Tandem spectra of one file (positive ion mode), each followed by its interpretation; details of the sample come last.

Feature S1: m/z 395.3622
55.0543:7[C4H7+] 67.0542:3[C5H7+] 69.0697:7[C5H9+] 81.0696:5[C6H9+] 83.0853:6[C6H11+] 93.0696:3[C7H9+] 95.0852:6[C7H11+] 97.1007:3[C7H13+] 107.0850:4[C8H11+] 180.1750:7[C12H22N+] 197.2008:61[C12H25N2+] 198.1848:12[C12H24NO+] 377.3511:22[C24H45N2O+ loss of H2O] 395.3617:100[precursor]
Identity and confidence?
Ion formula C24H47N2O2+; adduct and structure open. Eluted at 6.9 min.

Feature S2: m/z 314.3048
55.0542:9[C4H7+] 56.0496:15[C3H6N+] 57.0700:16[C4H9+] 60.0444:19[C2H6NO+] 71.0854:10[C5H11+] 81.0696:6[C6H9+] 85.1007:8[C6H13+] 86.0598:6[C4H8NO+] 95.0849:7[C7H11+] 268.0955:7 268.2982:8[C18H38N+ loss of CH2O2] 284.2943:28[C18H38NO+ loss of CH2O] 296.2941:14[C19H38NO+ loss of H2O] 314.3042:100[precursor]
Which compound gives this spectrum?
Ion formula C19H40NO2+; adduct and structure open. Eluted at 7.1 min.
Chance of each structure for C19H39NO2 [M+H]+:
- 0.10 2-amino-1-hydroxynonadecan-3-one, CCCCCCCCCCCCCCCCC(=O)C(N)CO
- 0.90 not listed

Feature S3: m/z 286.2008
57.0700:17[C4H9+] 73.0647:10[C4H9O+] 107.0850:8[C8H11+] 109.1011:27[C8H13+] 135.0801:10[C9H11O+] 137.0958:7[C9H13O+] 139.0751:13[C8H11O2+] 149.1321:16[C11H17+] 151.1483:8[C11H19+] 167.1431:9[C11H19O+] 193.1570:7 195.1374:94[C12H19O2+ loss of C3H9NO2] 212.8813:7 269.1737:100[C15H25O4+ loss of NH3]
Best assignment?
Ion formula C15H28NO4+; adduct and structure open. Eluted at 6.9 min.

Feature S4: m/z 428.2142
55.0551:3 67.0553:3 81.0708:4[C6H9+] 93.0711:3 95.0506:2 95.0866:7[C7H11+] 109.1022:6[C8H13+] 119.0870:3 123.1180:4[C9H15+] 126.0236:3 137.0980:12 165.0931:100[C7H17O2S+] 276.1292:10 428.2113:3[precursor]
Which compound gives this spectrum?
Ion formula C21H34NO6S+; adduct and structure open. Eluted at 5.6 min.

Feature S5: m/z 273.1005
56.9182:4 57.0344:9[C3H5O+] 139.0407:100 181.0513:59 195.0674:12 237.0799:10 255.0900:22[C11H16N2O3P+ loss of H2O] 273.0999:27[precursor]
What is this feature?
Formula only (level 4): C11H17N2O4P, [M+H]+. Eluted at 3.6 min.

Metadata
Source: Mus musculus
Mass spectrometer: Q Exactive
Dataset: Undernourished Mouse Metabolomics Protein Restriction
